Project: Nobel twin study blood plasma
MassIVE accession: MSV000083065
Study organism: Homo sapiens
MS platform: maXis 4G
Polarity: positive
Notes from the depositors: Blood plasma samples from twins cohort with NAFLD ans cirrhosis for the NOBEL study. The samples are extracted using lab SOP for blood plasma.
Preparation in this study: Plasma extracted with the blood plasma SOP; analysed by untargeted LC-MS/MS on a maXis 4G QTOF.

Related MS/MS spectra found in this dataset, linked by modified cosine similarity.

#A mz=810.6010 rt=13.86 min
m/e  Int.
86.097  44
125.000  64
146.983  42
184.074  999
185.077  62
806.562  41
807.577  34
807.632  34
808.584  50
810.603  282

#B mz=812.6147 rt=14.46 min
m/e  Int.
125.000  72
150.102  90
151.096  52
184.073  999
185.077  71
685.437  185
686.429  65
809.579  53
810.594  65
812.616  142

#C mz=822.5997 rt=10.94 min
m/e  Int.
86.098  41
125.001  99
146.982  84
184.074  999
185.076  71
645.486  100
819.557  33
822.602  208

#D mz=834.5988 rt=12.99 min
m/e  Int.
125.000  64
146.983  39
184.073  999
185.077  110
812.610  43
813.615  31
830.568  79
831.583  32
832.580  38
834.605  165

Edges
C - A: 11.999 (+C)
D - A: 23.998 (+C2)
B - A: 2.014 (+H2)

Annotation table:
A: C46H85NO8P+; most likely C46H84NO8P as [M+H]+. No structure assigned.
C: C47H85NO8P+; most likely C47H84NO8P as [M+H]+. No structure assigned. Class: Glycerophospholipids.
D: Main product ions: 184.073 C5H15NO4P+, 125.000 C2H6O4P+. [M+H]+ of PC 40:6, C48H84NO8P.
B: Lipid: PC 38:3 (C46H86NO8P, [M+H]+).
